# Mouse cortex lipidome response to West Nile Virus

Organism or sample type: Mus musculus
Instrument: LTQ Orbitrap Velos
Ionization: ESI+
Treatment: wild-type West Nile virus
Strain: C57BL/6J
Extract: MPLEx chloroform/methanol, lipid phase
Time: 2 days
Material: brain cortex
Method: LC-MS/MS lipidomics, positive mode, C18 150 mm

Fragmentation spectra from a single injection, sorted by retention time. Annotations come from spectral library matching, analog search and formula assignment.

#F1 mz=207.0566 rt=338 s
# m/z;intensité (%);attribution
207.0570;100;C12H12ClO+ (precursor)
179.0622;28;C11H12Cl+ loss of CO
125.0152;24;C7H6Cl+ loss of C5H6O
138.9945;8;C7H4ClO+ loss of C5H8
189.0466;4;C12H10Cl+ loss of H2O
163.0309;4;C10H8Cl+ loss of C2H4O
165.0101;4;C9H6ClO+ loss of C3H6
141.0101;2;C7H6ClO+ loss of C5H6
95.0492;2;C6H7O+
151.0309;1;C9H8Cl+ loss of C3H4O
165.0466;1;C10H10Cl+ loss of C2H2O
153.0699;1;
-> Ion formula C12H12ClO+; adduct and structure open.
Possible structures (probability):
- 2-(2-chlorophenyl)-2-hydroxycyclohexan-1-one, O=C1CCCCC1(O)c1ccccc1Cl as [M+H-H2O]+, p=0.22
- 2-(4-chlorophenyl)cyclohex-2-en-1-one, O=C1CCCC=C1c1ccc(Cl)cc1 as [M+H]+, p=0.04
- 2-[(2-chlorophenyl)methylidene]cyclopentan-1-one, O=C1CCCC1=Cc1ccccc1Cl as [M+H]+, p=0.04
- not listed, p=0.70

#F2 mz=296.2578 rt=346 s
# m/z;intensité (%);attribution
279.2311;100;C18H31O2+ loss of NH3
95.0854;90;C7H11+
109.1010;60;C8H13+
261.2210;56;C18H29O+ loss of H2O + NH3
278.1307;53;
121.1010;50;C9H13+
135.1166;43;C10H15+
161.1321;43;C12H17+
123.1166;39;C9H15+
243.2104;38;C18H27+ loss of 2 H2O + NH3
147.1164;37;C11H15+
153.1270;31;C10H17O+
107.0854;27;C8H11+
139.1114;26;C9H15O+
209.0738;23;
133.1009;23;C10H13+
149.1321;22;C11H17+
93.0698;21;C7H9+
137.1320;19;C10H17+
233.2255;18;C17H29+ loss of CH5NO2
119.0852;16;C9H11+
173.1321;16;
251.2359;15;C17H31O+ loss of CH3NO
99.0804;15;C6H11O+
113.0959;14;C7H13O+
167.1428;14;C11H19O+
145.1007;13;C11H13+
296.2583;13;C18H34NO2+ (precursor)
163.1477;12;C12H19+
213.0679;12;
127.1115;12;C8H15O+
97.0648;11;C6H9O+
105.0696;11;C8H9+
175.1478;11;
97.1011;11;C7H13+
131.0854;10;C10H11+
-> Ion formula C18H34NO2+; adduct and structure open.

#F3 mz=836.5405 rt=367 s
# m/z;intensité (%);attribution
651.5322;100;
341.3044;45;C21H41O3+
749.4950;40;
207.9976;28;
95.0852;15;C7H11+
105.0694;11;C8H9+
119.0845;11;C9H11+
131.0852;9;C10H11+
738.5677;9;C46H76NO6+ loss of H3PO4
145.1001;8;C11H13+
91.0538;8;C7H7+
385.2752;8;
109.1006;8;C8H13+
93.0695;8;C7H9+
133.1013;8;C10H13+
171.1193;7;
311.2352;7;
354.2954;7;
159.1166;6;C12H15+
595.4466;6;C35H64O5P+
329.0868;6;
120.9838;6;
129.0700;5;C10H9+
143.0845;5;C11H11+
279.6937;5;
549.4844;5;C35H65O4+
382.1111;5;
169.8101;5;
157.1192;5;
172.0424;5;
157.9416;5;
318.1456;5;C14H25NO5P+
532.3880;5;
213.7533;4;
-> PS 40:6, C46H78NO10P, [M+H]+; phosphatidylserine by its class-specific fragments.

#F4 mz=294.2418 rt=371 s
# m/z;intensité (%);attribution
277.2156;100;C18H29O2+ loss of NH3
294.2421;53;C18H32NO2+ (precursor)
259.2052;16;C18H27O+ loss of H2O + NH3
170.1171;9;C9H16NO2+
231.2098;8;C17H27+ loss of CH5NO2
156.1015;8;C8H14NO2+
241.1943;7;C18H25+ loss of 2 H2O + NH3
179.1424;7;C12H19O+
161.1321;6;C12H17+
121.1008;6;C9H13+
139.0751;6;C8H11O2+
276.2315;5;C18H30NO+ loss of H2O
147.1164;5;C11H15+
135.1164;5;C10H15+
165.1270;5;C11H17O+
175.1475;5;C13H19+
133.1008;5;C10H13+
139.1113;4;C9H15O+
151.1114;4;C10H15O+
249.2205;4;C17H29O+ loss of CH3NO
149.1321;4;C11H17+
196.1688;4;C12H22NO+ loss of C6H10O
107.0854;3;
95.0853;3;
-> Ion formula C18H32NO2+; adduct and structure open.

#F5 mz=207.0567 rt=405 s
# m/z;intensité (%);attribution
207.0569;100;C12H12ClO+ (precursor)
179.0621;36;C11H12Cl+ loss of CO
125.0152;26;C7H6Cl+ loss of C5H6O
163.0308;5;C10H8Cl+ loss of C2H4O
138.9944;5;C7H4ClO+ loss of C5H8
189.0465;5;C12H10Cl+ loss of H2O
165.0100;4;C9H6ClO+ loss of C3H6
141.0100;2;C7H6ClO+ loss of C5H6
151.0308;2;C9H8Cl+ loss of C3H4O
165.0466;1;
95.0492;1;
-> Ion formula C12H12ClO+; adduct and structure open.
Possible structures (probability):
- 2-(2-chlorophenyl)-2-hydroxycyclohexan-1-one, O=C1CCCCC1(O)c1ccccc1Cl as [M+H-H2O]+, p=0.22
- 2-(4-chlorophenyl)cyclohex-2-en-1-one, O=C1CCCC=C1c1ccc(Cl)cc1 as [M+H]+, p=0.04
- 2-[(2-chlorophenyl)methylidene]cyclopentan-1-one, O=C1CCCC1=Cc1ccccc1Cl as [M+H]+, p=0.04
- not listed, p=0.70

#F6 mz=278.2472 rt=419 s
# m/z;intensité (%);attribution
278.2470;100;C18H32NO+ (precursor)
261.2209;91;C18H29O+ loss of NH3
243.2104;52;C18H27+ loss of H2O + NH3
95.0854;20;C7H11+
163.1479;18;C12H19+
109.1010;17;C8H13+
149.1321;17;C11H17+
177.1637;14;C13H21+
135.1167;14;C10H15+
123.1167;13;C9H15+
121.1011;13;C9H13+
137.1323;11;C10H17+
107.0854;9;C8H11+
173.1319;9;
219.2102;7;C16H27+ loss of C2H5NO
133.1010;7;C10H13+
147.1167;7;C11H15+
151.1478;7;C11H19+
161.1324;7;C12H17+
233.2260;6;C17H29+ loss of CH3NO
187.1473;6;
159.1168;5;
145.1014;5;C11H13+
261.1822;5;
163.1108;5;C11H15O+
93.0698;5;C7H9+
177.1273;5;C12H17O+
165.1268;5;C11H17O+
260.2103;4;
166.1303;4;
114.0915;4;C6H12NO+
131.0854;4;C10H11+
95.0492;4;C6H7O+
119.0848;4;C9H11+
151.1113;4;C10H15O+
137.0960;3;
-> Ion formula C18H32NO+; adduct and structure open.

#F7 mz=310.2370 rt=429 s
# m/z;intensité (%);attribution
293.2104;100;C18H29O3+ loss of NH3
275.1998;51;C18H27O2+ loss of H2O + NH3
310.2353;38;C18H32NO3+ (precursor)
292.2261;15;C18H30NO2+ loss of H2O
257.1893;11;C18H25O+ loss of 2 H2O + NH3
177.1270;9;C12H17O+
167.1064;9;C10H15O2+
247.2049;7;C17H27O+ loss of CH5NO2
265.2163;4;C17H29O2+ loss of CH3NO
191.1424;3;
229.1948;3;
149.1319;3;
-> Ion formula C18H32NO3+; adduct and structure open.

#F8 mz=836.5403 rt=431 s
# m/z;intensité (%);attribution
651.5328;100;
749.4951;44;
341.3049;30;C21H41O3+
207.9978;28;
95.0853;16;C7H11+
131.0852;15;C10H11+
109.1007;15;C8H13+
91.0539;12;C7H7+
385.2719;11;
145.1014;10;C11H13+
93.0697;10;C7H9+
119.0848;9;C9H11+
133.1008;8;C10H13+
105.0697;8;C8H9+
97.1008;8;C7H13+
117.0693;7;C9H9+
748.4308;7;
398.2698;7;C25H36NO3+
157.1015;6;C12H13+
311.2384;6;
278.9558;5;
107.0847;5;C8H11+
281.2782;5;
563.1677;5;
370.1476;5;
159.1141;5;
566.3061;5;C26H49NO10P+
385.8387;5;
100.9185;5;
677.9305;5;
718.6442;5;
257.1021;4;C12H17O6+
99.9340;4;
-> [M+H]+ of PS 40:6, C46H78NO10P (rule-based lipid annotation).

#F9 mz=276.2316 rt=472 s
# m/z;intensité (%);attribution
276.2315;100;C18H30NO+ (precursor)
259.2052;56;C18H27O+ loss of NH3
241.1946;25;C18H25+ loss of H2O + NH3
161.1321;17;C12H17+
175.1476;13;C13H19+
147.1165;9;C11H15+
149.1321;8;C11H17+
135.1165;8;C10H15+
217.1944;8;C16H25+ loss of C2H5NO
173.1321;6;C13H17+
231.2099;6;C17H27+ loss of CH3NO
121.1009;5;C9H13+
163.1479;5;C12H19+
159.1164;5;C12H15+
105.0698;4;C8H9+
133.1010;4;C10H13+
119.0853;4;C9H11+
185.1320;4;
171.1168;3;
107.0855;3;C8H11+
199.1481;2;C15H19+ loss of C3H11NO
145.1008;2;C11H13+
177.1269;2;C12H17O+ loss of C6H13N
189.1268;2;
163.1113;2;
220.1325;2;
258.2209;2;
-> Ion formula C18H30NO+; adduct and structure open.

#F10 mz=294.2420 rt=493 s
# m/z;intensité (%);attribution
277.2159;100;C18H29O2+ loss of NH3
294.2421;21;C18H32NO2+ (precursor)
249.2208;10;C17H29O+ loss of CH3NO
259.2054;7;C18H27O+ loss of H2O + NH3
165.1272;7;C11H17O+
151.1115;5;C10H15O+
179.1427;5;C12H19O+
231.2102;4;
147.1167;3;
121.1010;3;
241.1947;3;
161.1322;3;
-> Ion formula C18H32NO2+; adduct and structure open.

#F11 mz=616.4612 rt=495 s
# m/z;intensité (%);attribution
117.0909;100;C6H13O2+
175.1326;36;C9H19O3+
115.0751;12;C6H11O2+
233.1747;8;C12H25O4+
-> PPG (10), CC(O)COC(C)COC(C)COC(C)COC(C)COC(C)COC(C)COC(C)COC(C)COC(C)CO or a close isomer (C30H62O11, [M+NH4]+). Class: Organooxygen compounds.
Possible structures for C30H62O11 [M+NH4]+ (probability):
- PPG (10), CC(O)COC(C)COC(C)COC(C)COC(C)COC(C)COC(C)COC(C)COC(C)COC(C)CO, p=0.47
- CC(O)COC(C)COC(C)COC(C)COC(C)COCC(C)OCC(C)OCC(C)OCC(C)OCC(C)O, p=0.10
- not listed, p=0.43

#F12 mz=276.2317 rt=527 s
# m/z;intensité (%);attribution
276.2316;100;C18H30NO+ (precursor)
259.2054;72;C18H27O+ loss of NH3
241.1947;29;C18H25+ loss of H2O + NH3
161.1322;25;C12H17+
135.1166;24;C10H15+
149.1323;22;C11H17+
147.1166;19;C11H15+
175.1478;19;C13H19+
121.1010;14;C9H13+
163.1478;11;C12H19+
133.1010;10;C10H13+
159.1166;9;C12H15+
231.2102;8;C17H27+ loss of CH3NO
107.0854;7;C8H11+
119.0854;7;C9H11+
185.1320;6;
217.1946;5;C16H25+ loss of C2H5NO
173.1321;5;C13H17+
145.1010;5;C11H13+
95.0854;5;C7H11+
177.1271;4;C12H17O+ loss of C6H13N
93.0698;4;C7H9+
105.0698;4;C8H9+
163.1115;4;C11H15O+
199.1476;4;C15H19+ loss of C3H11NO
109.1011;3;C8H13+
171.1167;3;
149.0957;3;
131.0852;3;
203.1426;3;
189.1270;2;
100.0756;2;
-> Ion formula C18H30NO+; adduct and structure open.

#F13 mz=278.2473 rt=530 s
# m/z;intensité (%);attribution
278.2480;100;C18H32NO+ (precursor)
261.2210;85;C18H29O+ loss of NH3
243.2105;41;C18H27+ loss of H2O + NH3
95.0855;17;C7H11+
109.1010;16;C8H13+
123.1166;15;C9H15+
163.1479;14;C12H19+
149.1322;13;C11H17+
137.1322;11;C10H17+
177.1635;11;C13H21+
135.1166;10;C10H15+
121.1010;8;C9H13+
173.1322;8;
151.1479;6;C11H19+
187.1477;6;
233.2260;6;C17H29+ loss of CH3NO
161.1321;6;C12H17+
147.1166;5;C11H15+
159.1166;5;
107.0854;5;C8H11+
260.2002;4;
145.1009;4;C11H13+
133.1010;4;C10H13+
128.1067;4;C7H14NO+
219.2105;4;C16H27+ loss of C2H5NO
142.1223;4;C8H16NO+
177.1271;4;C12H17O+
114.0912;3;C6H12NO+
156.1382;3;C9H18NO+
131.0853;3;
191.1427;3;
93.0698;3;
184.1692;3;
170.1537;3;
196.1693;3;
168.1379;3;
-> Ion formula C18H32NO+; adduct and structure open.

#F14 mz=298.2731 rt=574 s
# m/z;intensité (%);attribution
245.2260;100;C18H29+ loss of 2 H2O + NH3
263.2367;94;C18H31O+ loss of H2O + NH3
281.2473;75;C18H33O2+ loss of NH3
253.2521;69;C17H33O+ loss of CH3NO
97.1011;67;C7H13+
155.1429;61;C10H19O+
95.0855;60;C7H11+
298.2737;58;C18H36NO2+ (precursor)
109.1011;50;C8H13+
123.1167;46;C9H15+
111.1168;43;C8H15+
141.1272;41;C9H17O+
133.1010;31;C10H13+
161.1322;29;C12H17+
137.1323;29;C10H17+
147.1166;28;C11H15+
179.1429;26;
165.1272;25;
151.1116;23;C10H15O+
175.1479;23;
235.2416;23;C17H31+ loss of CH5NO2
149.1323;21;C11H17+
121.1011;20;C9H13+
163.1478;20;C12H19+
135.1167;18;C10H15+
193.1584;17;
189.1634;16;
125.1324;16;C9H17+
119.0854;16;C9H11+
137.0958;16;C9H13O+
179.1792;15;C13H23+
107.0854;15;C8H11+
181.1583;14;C12H21O+
280.2631;13;C18H34NO+ loss of H2O
167.1429;12;C11H19O+
165.1635;12;C12H21+
-> Ion formula C18H36NO2+; adduct and structure open. Class: Fatty Acyls.
Possible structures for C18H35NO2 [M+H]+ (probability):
- CCCCCCCCCC(=O)CCCCCCCC(N)=O (in silico), p=0.13
- 10-oxooctadecanamide, CCCCCCCCC(=O)CCCCCCCCC(N)=O, p=0.03
- not listed, p=0.84

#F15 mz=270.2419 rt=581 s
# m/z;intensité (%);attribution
270.2422;100;C16H32NO2+ (precursor)
217.1945;72;C16H25+ loss of 2 H2O + NH3
253.2156;71;C16H29O2+ loss of NH3
225.2208;63;C15H29O+ loss of CH3NO
95.0854;62;C7H11+
97.1011;62;C7H13+
109.1010;59;C8H13+
207.2102;52;C15H27+ loss of CH5NO2
235.2051;48;C16H27O+ loss of H2O + NH3
123.1166;47;C9H15+
111.1167;42;C8H15+
135.1166;39;C10H15+
121.1010;35;C9H13+
137.1321;31;C10H17+
147.1166;26;C11H15+
161.1322;26;
133.1009;22;C10H13+
151.1479;18;C11H19+
165.1270;17;
153.1272;16;C10H17O+
151.1113;16;
139.1114;14;C9H15O+
179.1427;14;
149.1323;14;
175.1479;12;C13H19+ loss of C3H13NO2
107.0853;11;C8H11+
111.0801;11;C7H11O+
119.0852;11;C9H11+
125.0958;11;C8H13O+
125.1324;10;C9H17+
113.0957;9;C7H13O+
137.0956;8;C9H13O+
184.8882;8;
99.0803;7;C6H11O+
93.0697;7;C7H9+
97.0647;6;C6H9O+
-> Ion formula C16H32NO2+; adduct and structure open.

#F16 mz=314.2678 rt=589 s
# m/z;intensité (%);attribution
279.2313;100;C18H31O2+ loss of H2O + NH3
261.2205;59;C18H29O+ loss of 2 H2O + NH3
296.2577;36;C18H34NO2+ loss of H2O
278.2471;23;C18H32NO+ loss of 2 H2O
255.8889;21;
243.2101;21;C18H27+ loss of H9NO3
314.2699;14;C18H36NO3+ (precursor)
95.0855;13;C7H11+
202.9201;13;
123.1166;12;C9H15+
121.1008;11;C9H13+
233.2258;9;C17H29+ loss of CH7NO3
135.1160;9;C10H15+
177.1639;8;
128.9534;7;
181.1588;7;C12H21O+
137.1327;7;C10H17+
141.1265;7;C9H17O+
155.1426;7;C10H19O+
163.1485;6;C12H19+
109.1008;6;C8H13+
125.0958;5;C8H13O+
170.1179;5;C9H16NO2+
107.0853;5;C8H11+
182.1531;5;C11H20NO+
297.2440;5;
154.1224;5;C9H16NO+
147.1172;5;C11H15+
149.1317;4;C11H17+
149.0958;4;
153.1270;4;
139.1115;4;
159.1184;4;
97.1010;4;
116.0702;4;
202.1421;4;
-> Ion formula C18H36NO3+; adduct and structure open.

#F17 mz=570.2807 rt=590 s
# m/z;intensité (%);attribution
385.2730;100;C25H37O3+
101.0596;15;
93.0697;10;C7H9+
91.0541;10;C7H7+
131.0853;9;C10H11+
119.0854;9;C9H11+
105.0699;8;C8H9+
95.0854;7;C7H11+
145.1011;7;C11H13+
121.1011;7;C9H13+
133.1009;7;C10H13+
107.0853;6;C8H11+
117.0694;5;C9H9+
157.1013;5;C12H13+
147.1165;5;C11H15+
159.1164;5;C12H15+
173.0210;3;C3H10O6P+
161.1325;3;C12H17+
109.1009;3;C8H13+
-> C28H44NO9P, seen as [M+H]+: LPS 22:6.

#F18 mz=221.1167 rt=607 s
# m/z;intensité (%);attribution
221.1171;100;C13H17O3+ (precursor)
193.1221;19;C12H17O2+ loss of CO
165.0544;17;C9H9O3+ loss of C4H8
137.0595;8;C8H9O2+ loss of C5H8O
151.1115;3;C10H15O+ loss of C3H2O2
175.1114;2;C12H15O+ loss of CH2O2
125.0595;2;C7H9O2+ loss of C6H8O
133.1010;1;C10H13+ loss of C3H4O3
111.0439;1;
-> Ion formula C13H17O3+; adduct and structure open.
